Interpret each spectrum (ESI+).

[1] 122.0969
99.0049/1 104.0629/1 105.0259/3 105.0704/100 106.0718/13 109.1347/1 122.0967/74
The ion is C8H12N+. Likely class: Benzene and substituted derivatives. Retention time: 51 s.
Annotated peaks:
  122.0967 C8H12N+ precursor
  105.0704 C8H9+ (NH3 lost)

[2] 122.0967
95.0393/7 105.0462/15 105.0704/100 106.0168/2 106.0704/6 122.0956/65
The ion is C8H12N+. Likely class: Benzene and substituted derivatives. Retention time: 61 s.
Annotated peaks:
  122.0956 C8H12N+ precursor
  105.0704 C8H9+ (NH3 lost)

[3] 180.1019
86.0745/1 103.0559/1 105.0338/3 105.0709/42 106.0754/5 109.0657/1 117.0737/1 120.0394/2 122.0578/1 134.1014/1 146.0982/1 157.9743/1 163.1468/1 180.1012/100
The ion is C10H14NO2+. Retention time: 71 s.
Annotated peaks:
  180.1012 C10H14NO2+ precursor
  105.0709 C8H9+ (C2H5NO2 lost)
  105.0338 C7H5O+ (C3H9NO lost)

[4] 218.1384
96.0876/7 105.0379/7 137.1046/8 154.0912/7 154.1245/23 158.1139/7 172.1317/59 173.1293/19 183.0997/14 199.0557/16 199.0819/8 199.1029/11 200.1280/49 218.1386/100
The ion is C10H20NO4+. Likely class: Carboxylic acids and derivatives. Retention time: 106 s.
Annotated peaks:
  218.1386 C10H20NO4+ precursor
  200.1280 C10H18NO3+ (H2O lost)
  183.0997 C10H15O3+ (H2O + NH3 lost)
  172.1317 C9H18NO2+ (CH2O2 lost)
  154.1245 C9H16NO+ (CH2O2 + H2O lost)

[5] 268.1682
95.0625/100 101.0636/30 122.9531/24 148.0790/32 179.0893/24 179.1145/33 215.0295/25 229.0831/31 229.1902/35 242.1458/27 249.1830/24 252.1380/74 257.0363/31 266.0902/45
Not annotated. Retention time: 112 s.

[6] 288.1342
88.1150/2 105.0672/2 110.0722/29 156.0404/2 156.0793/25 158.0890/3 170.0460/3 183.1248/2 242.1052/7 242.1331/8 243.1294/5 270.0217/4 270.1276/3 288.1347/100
The ion is C15H18N3O3+. Retention time: 121 s.
Annotated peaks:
  288.1347 C15H18N3O3+ precursor
  156.0793 C11H10N+ (C4H8N2O3 lost)
  156.0404 C5H6N3O3+ (C10H12 lost)
  110.0722 C5H8N3+ (C10H10O3 lost)
  105.0672 C3H9N2O2+ (C12H9NO lost)

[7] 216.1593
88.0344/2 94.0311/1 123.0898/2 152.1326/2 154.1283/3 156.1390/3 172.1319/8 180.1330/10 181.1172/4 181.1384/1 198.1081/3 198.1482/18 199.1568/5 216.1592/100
The ion is C11H22NO3+. Retention time: 131 s.
Annotated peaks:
  216.1592 C11H22NO3+ precursor
  198.1482 C11H20NO2+ (H2O lost)
  172.1319 C9H18NO2+ (C2H4O lost)
  156.1390 C9H18NO+ (C2H4O2 lost)

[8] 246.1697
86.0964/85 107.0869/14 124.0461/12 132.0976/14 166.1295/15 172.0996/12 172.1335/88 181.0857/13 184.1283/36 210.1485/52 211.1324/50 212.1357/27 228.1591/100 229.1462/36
The ion is C12H24NO4+. Retention time: 141 s.
Annotated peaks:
  229.1462 C12H21O4+ (NH3 lost)
  228.1591 C12H22NO3+ (H2O lost)
  211.1324 C12H19O3+ (H2O + NH3 lost)
  210.1485 C12H20NO2+ (2 H2O lost)
  172.1335 C9H18NO2+ (C3H6O2 lost)
  107.0869 C8H11+ (C4H13NO4 lost)
  86.0964 C5H12N+ (C7H12O4 lost)

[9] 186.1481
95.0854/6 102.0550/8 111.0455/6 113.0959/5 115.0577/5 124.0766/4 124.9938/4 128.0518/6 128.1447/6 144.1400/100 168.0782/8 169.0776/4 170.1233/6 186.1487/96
Ion C10H20NO2+, likely [M+H]+ of C10H19NO2; structure open. Retention time: 143 s.
Annotated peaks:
  186.1487 C10H20NO2+ precursor
  144.1400 C8H18NO+ (C2H2O lost)
  128.1447 C8H18N+ (C2H2O2 lost)
  124.0766 C7H10NO+ (C3H10O lost)
  113.0959 C7H13O+ (C3H7NO lost)
  102.0550 C4H8NO2+ (C6H12 lost)
  95.0854 C7H11+ (C3H9NO2 lost)

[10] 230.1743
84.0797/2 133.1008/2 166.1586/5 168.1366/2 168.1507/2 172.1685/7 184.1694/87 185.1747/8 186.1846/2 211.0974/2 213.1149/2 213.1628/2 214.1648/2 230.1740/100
Ion C12H24NO3+, likely [M+H]+ of C12H23NO3; structure open. Likely class: Carboxylic acids and derivatives. Retention time: 160 s.
Annotated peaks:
  230.1740 C12H24NO3+ precursor
  184.1694 C11H22NO+ (CH2O2 lost)
  172.1685 C10H22NO+ (C2H2O2 lost)
  166.1586 C11H20N+ (CH2O2 + H2O lost)

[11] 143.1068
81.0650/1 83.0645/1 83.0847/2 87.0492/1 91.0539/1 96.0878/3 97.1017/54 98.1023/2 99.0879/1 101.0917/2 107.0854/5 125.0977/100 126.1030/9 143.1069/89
The ion is C8H15O2+. Likely class: Lactones. Retention time: 162 s.
Annotated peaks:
  143.1069 C8H15O2+ precursor
  125.0977 C8H13O+ (H2O lost)
  107.0854 C8H11+ (2 H2O lost)
  97.1017 C7H13+ (CH2O2 lost)

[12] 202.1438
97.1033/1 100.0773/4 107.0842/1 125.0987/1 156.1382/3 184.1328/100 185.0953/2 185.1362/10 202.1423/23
Ion C10H20NO3+, likely [M+H]+ of C10H19NO3; structure open. Retention time: 163 s.
Annotated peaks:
  202.1423 C10H20NO3+ precursor
  184.1328 C10H18NO2+ (H2O lost)
  100.0773 C5H10NO+ (C5H10O2 lost)
Chance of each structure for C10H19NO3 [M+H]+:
  9-(methylamino)-9-oxononanoic acid, CNC(=O)CCCCCCCC(=O)O, p=31%
  something else, p=69%

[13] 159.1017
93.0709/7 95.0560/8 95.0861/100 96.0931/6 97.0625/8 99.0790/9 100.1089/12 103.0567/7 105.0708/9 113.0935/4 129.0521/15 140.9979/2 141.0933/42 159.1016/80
Ion C8H15O3+, likely [M+H]+ of C8H14O3; structure open. Retention time: 165 s.
Annotated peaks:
  159.1016 C8H15O3+ precursor
  105.0708 C8H9+ (3 H2O lost)
  99.0790 C6H11O+ (C2H4O2 lost)
  95.0861 C7H11+ (CH2O2 + H2O lost)
  93.0709 C7H9+ (CH6O3 lost)

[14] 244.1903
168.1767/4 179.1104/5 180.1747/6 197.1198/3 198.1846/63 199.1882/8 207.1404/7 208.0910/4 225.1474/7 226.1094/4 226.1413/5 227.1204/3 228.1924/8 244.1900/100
The ion is C13H26NO3+. Retention time: 183 s.
Annotated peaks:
  244.1900 C13H26NO3+ precursor
  198.1846 C12H24NO+ (CH2O2 lost)
  180.1747 C12H22N+ (CH2O2 + H2O lost)

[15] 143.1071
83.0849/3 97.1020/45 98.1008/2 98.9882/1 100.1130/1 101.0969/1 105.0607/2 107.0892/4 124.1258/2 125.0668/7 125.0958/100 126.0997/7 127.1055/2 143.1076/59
The ion is C8H15O2+. Likely class: Lactones. May be an in-source fragment. Retention time: 186 s.
Annotated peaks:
  143.1076 C8H15O2+ precursor
  125.0958 C8H13O+ (H2O lost)
  97.1020 C7H13+ (CH2O2 lost)

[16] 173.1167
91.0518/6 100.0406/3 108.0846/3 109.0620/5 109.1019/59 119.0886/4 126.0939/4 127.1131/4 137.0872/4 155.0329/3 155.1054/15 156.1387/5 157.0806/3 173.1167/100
Ion C9H17O3+, likely [M+H]+ of C9H16O3; structure open. Retention time: 194 s.
Annotated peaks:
  173.1167 C9H17O3+ precursor
  155.1054 C9H15O2+ (H2O lost)
  127.1131 C8H15O+ (CH2O2 lost)
  109.1019 C8H13+ (CH2O2 + H2O lost)
Chance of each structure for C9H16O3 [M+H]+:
  Hexacyclonate, O=C(O)CC1(CO)CCCCC1, p=9%
  4-hydroxy-3,5-dimethylcyclohexane-1-carboxylic acid, CC1CC(C(=O)O)CC(C)C1O, p=3%
  something else, p=88%

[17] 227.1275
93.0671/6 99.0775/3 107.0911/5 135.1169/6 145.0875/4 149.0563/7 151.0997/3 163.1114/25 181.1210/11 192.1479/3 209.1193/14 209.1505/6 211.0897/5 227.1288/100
The ion is C12H19O4+. Retention time: 222 s.
Annotated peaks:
  227.1288 C12H19O4+ precursor
  209.1193 C12H17O3+ (H2O lost)
  181.1210 C11H17O2+ (CH2O2 lost)
  163.1114 C11H15O+ (CH2O2 + H2O lost)
  145.0875 C7H13O3+ (C5H6O lost)
  135.1169 C10H15+ (C2H4O4 lost)

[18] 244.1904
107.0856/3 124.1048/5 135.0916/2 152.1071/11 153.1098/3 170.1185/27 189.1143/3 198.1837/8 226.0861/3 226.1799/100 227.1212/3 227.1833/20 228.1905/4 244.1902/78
Ion C13H26NO3+, likely [M+H]+ of C13H25NO3; structure open. Likely class: Fatty Acyls. Retention time: 225 s.
Annotated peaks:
  244.1902 C13H26NO3+ precursor
  226.1799 C13H24NO2+ (H2O lost)
  198.1837 C12H24NO+ (CH2O2 lost)
  170.1185 C9H16NO2+ (C4H10O lost)
Chance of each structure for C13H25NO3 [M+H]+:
  9-(butylamino)-9-oxononanoic acid, CCCCNC(=O)CCCCCCCC(=O)O, p=31%
  CC(C)CNC(=O)CCCCCCCC(=O)O (in silico), p=12%
  something else, p=57%

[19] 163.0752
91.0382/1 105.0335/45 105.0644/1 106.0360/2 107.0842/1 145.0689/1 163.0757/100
The ion is C10H11O2+. May be an in-source fragment. Retention time: 236 s.
Annotated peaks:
  163.0757 C10H11O2+ precursor
  105.0335 C7H5O+ (C3H6O lost)

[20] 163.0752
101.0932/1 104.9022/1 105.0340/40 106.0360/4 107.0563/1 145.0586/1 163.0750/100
The ion is C10H11O2+. Retention time: 240 s.
Annotated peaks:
  163.0750 C10H11O2+ precursor
  105.0340 C7H5O+ (C3H6O lost)
Chance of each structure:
  Allyl benzoate, C=CCOC(=O)c1ccccc1 as [M+H]+, p=38%
  Benzoylacetone, CC(=O)CC(=O)c1ccccc1 as [M+H]+, p=11%
  3-hydroxypropyl benzoate, O=C(OCCCO)c1ccccc1 as [M+H-H2O]+, p=6%
  something else, p=45%

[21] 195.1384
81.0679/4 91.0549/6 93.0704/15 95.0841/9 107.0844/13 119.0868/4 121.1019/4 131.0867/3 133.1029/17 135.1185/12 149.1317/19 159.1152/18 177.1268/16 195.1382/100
The ion is C12H19O2+. Retention time: 248 s.
Annotated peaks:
  195.1382 C12H19O2+ precursor
  177.1268 C12H17O+ (H2O lost)
  159.1152 C12H15+ (2 H2O lost)
  149.1317 C11H17+ (CH2O2 lost)
  135.1185 C10H15+ (C2H4O2 lost)
  133.1029 C10H13+ (C2H6O2 lost)
  131.0867 C10H11+ (C2H8O2 lost)
  121.1019 C9H13+ (C3H6O2 lost)
  119.0868 C9H11+ (C3H8O2 lost)
  107.0844 C8H11+ (C4H8O2 lost)
  95.0841 C7H11+ (C5H8O2 lost)
  93.0704 C7H9+ (C5H10O2 lost)
  91.0549 C7H7+ (C5H12O2 lost)

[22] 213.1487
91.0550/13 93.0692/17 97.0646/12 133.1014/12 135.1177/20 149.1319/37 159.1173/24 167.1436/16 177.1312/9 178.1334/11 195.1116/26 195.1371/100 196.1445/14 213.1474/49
The ion is C12H21O3+. Retention time: 249 s.
Annotated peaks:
  213.1474 C12H21O3+ precursor
  195.1371 C12H19O2+ (H2O lost)
  167.1436 C11H19O+ (CH2O2 lost)
  159.1173 C12H15+ (3 H2O lost)
  149.1319 C11H17+ (CH2O2 + H2O lost)
  135.1177 C10H15+ (C2H6O3 lost)
  133.1014 C10H13+ (C2H8O3 lost)
  97.0646 C6H9O+ (C6H12O2 lost)
  93.0692 C7H9+ (C5H12O3 lost)
  91.0550 C7H7+ (C5H14O3 lost)

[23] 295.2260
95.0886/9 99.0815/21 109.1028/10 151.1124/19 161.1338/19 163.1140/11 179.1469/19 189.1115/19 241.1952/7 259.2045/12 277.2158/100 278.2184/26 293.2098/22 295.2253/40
The ion is C18H31O3+. Retention time: 260 s.
Annotated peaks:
  295.2253 C18H31O3+ precursor
  277.2158 C18H29O2+ (H2O lost)
  259.2045 C18H27O+ (2 H2O lost)
  241.1952 C18H25+ (3 H2O lost)
  161.1338 C12H17+ (C6H14O3 lost)
  151.1124 C10H15O+ (C8H16O2 lost)
  109.1028 C8H13+ (C10H18O3 lost)
  99.0815 C6H11O+ (C12H20O2 lost)

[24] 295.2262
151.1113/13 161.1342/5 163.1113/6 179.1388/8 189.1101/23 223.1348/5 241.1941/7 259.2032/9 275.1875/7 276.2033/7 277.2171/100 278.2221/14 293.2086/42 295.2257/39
Ion C18H31O3+, likely [M+H]+ of C18H30O3; structure open. Retention time: 263 s.
Annotated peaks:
  295.2257 C18H31O3+ precursor
  277.2171 C18H29O2+ (H2O lost)
  259.2032 C18H27O+ (2 H2O lost)
  241.1941 C18H25+ (3 H2O lost)
  223.1348 C13H19O3+ (C5H12 lost)
  163.1113 C11H15O+ (C7H16O2 lost)
  161.1342 C12H17+ (C6H14O3 lost)
  151.1113 C10H15O+ (C8H16O2 lost)

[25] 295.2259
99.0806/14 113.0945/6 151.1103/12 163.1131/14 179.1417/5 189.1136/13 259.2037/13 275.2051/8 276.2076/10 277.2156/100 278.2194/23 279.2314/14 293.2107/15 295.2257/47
The ion is C18H31O3+. Retention time: 309 s.
Annotated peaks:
  295.2257 C18H31O3+ precursor
  277.2156 C18H29O2+ (H2O lost)
  259.2037 C18H27O+ (2 H2O lost)
  179.1417 C12H19O+ (C6H12O2 lost)
  163.1131 C11H15O+ (C7H16O2 lost)
  151.1103 C10H15O+ (C8H16O2 lost)
  113.0945 C7H13O+ (C11H18O2 lost)
  99.0806 C6H11O+ (C12H20O2 lost)

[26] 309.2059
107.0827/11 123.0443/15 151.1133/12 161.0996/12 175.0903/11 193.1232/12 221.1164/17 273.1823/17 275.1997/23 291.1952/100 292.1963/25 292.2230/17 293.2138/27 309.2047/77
The ion is C18H29O4+. Retention time: 309 s.
Annotated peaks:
  309.2047 C18H29O4+ precursor
  291.1952 C18H27O3+ (H2O lost)
  273.1823 C18H25O2+ (2 H2O lost)
  221.1164 C13H17O3+ (C5H12O lost)
  193.1232 C12H17O2+ (C6H12O2 lost)
  151.1133 C10H15O+ (C8H14O3 lost)
  123.0443 C7H7O2+ (C11H22O2 lost)

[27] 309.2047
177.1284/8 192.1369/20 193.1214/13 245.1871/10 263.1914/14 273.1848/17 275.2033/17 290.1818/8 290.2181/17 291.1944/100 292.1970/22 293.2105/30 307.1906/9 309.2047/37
Ion formula probably C18H29O4+. Retention time: 312 s.
Annotated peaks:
  309.2047 C18H29O4+ precursor
  291.1944 C18H27O3+ (H2O lost)
  273.1848 C18H25O2+ (2 H2O lost)
  193.1214 C12H17O2+ (C6H12O2 lost)
  177.1284 C12H17O+ (C6H12O3 lost)

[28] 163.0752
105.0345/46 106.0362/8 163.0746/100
The ion is C10H11O2+. Retention time: 312 s.
Annotated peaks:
  163.0746 C10H11O2+ precursor
  105.0345 C7H5O+ (C3H6O lost)
Chance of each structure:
  Allyl benzoate, C=CCOC(=O)c1ccccc1 as [M+H]+, p=21%
  Benzoylacetone, CC(=O)CC(=O)c1ccccc1 as [M+H]+, p=11%
  3-hydroxypropyl benzoate, O=C(OCCCO)c1ccccc1 as [M+H-H2O]+, p=6%
  something else, p=62%

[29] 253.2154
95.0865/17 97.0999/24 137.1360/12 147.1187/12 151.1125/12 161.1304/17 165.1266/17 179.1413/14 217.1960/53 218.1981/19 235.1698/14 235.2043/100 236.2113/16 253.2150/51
The ion is C16H29O2+. Retention time: 330 s.
Annotated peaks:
  253.2150 C16H29O2+ precursor
  235.2043 C16H27O+ (H2O lost)
  217.1960 C16H25+ (2 H2O lost)
  179.1413 C12H19O+ (C4H10O lost)
  165.1266 C11H17O+ (C5H12O lost)
  151.1125 C10H15O+ (C6H14O lost)
  97.0999 C7H13+ (C9H16O2 lost)
  95.0865 C7H11+ (C9H18O2 lost)

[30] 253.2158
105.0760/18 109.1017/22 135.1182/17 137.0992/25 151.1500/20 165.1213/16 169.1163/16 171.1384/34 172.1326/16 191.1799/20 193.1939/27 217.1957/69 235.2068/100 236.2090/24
The ion is C16H29O2+. Retention time: 337 s.
Annotated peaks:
  235.2068 C16H27O+ (H2O lost)
  217.1957 C16H25+ (2 H2O lost)
  193.1939 C14H25+ (C2H4O2 lost)
  191.1799 C14H23+ (C2H6O2 lost)
  171.1384 C10H19O2+ (C6H10 lost)
  151.1500 C11H19+ (C5H10O2 lost)
  135.1182 C10H15+ (C6H14O2 lost)
  109.1017 C8H13+ (C8H16O2 lost)

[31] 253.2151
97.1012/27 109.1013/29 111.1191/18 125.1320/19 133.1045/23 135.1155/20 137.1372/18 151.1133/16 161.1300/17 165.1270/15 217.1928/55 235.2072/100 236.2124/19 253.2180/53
The ion is C16H29O2+. Retention time: 339 s.
Annotated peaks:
  253.2180 C16H29O2+ precursor
  235.2072 C16H27O+ (H2O lost)
  217.1928 C16H25+ (2 H2O lost)
  165.1270 C11H17O+ (C5H12O lost)
  151.1133 C10H15O+ (C6H14O lost)
  135.1155 C10H15+ (C6H14O2 lost)
  125.1320 C9H17+ (C7H12O2 lost)
  109.1013 C8H13+ (C8H16O2 lost)
  97.1012 C7H13+ (C9H16O2 lost)

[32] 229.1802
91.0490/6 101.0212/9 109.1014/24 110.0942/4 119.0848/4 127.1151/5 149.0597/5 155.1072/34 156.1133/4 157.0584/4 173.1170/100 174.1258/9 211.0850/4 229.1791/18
Ion C13H25O3+, likely [M+H]+ of C13H24O3; structure open. Retention time: 342 s.
Annotated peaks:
  229.1791 C13H25O3+ precursor
  173.1170 C9H17O3+ (C4H8 lost)
  155.1072 C9H15O2+ (C4H10O lost)
  109.1014 C8H13+ (C5H12O3 lost)
Chance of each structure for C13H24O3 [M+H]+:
  butyl 8-oxononanoate, CCCCOC(=O)CCCCCCC(C)=O, p=7%
  butyl 3-oxononanoate, CCCCCCC(=O)CC(=O)OCCCC, p=3%
  something else, p=90%

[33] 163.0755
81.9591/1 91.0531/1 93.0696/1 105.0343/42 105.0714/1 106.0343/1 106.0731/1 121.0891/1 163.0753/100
The ion is C10H11O2+. May be an in-source fragment. Retention time: 357 s.
Annotated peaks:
  163.0753 C10H11O2+ precursor
  105.0343 C7H5O+ (C3H6O lost)

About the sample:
Species: Homo sapiens
Acquired on: maXis
Study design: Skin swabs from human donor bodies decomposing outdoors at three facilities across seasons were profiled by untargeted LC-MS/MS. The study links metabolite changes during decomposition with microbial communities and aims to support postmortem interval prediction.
Clinical group: deceased
Extract: 80% methanol
Treatment: decomposition of donor body outdoors
Material: skin swab
Method: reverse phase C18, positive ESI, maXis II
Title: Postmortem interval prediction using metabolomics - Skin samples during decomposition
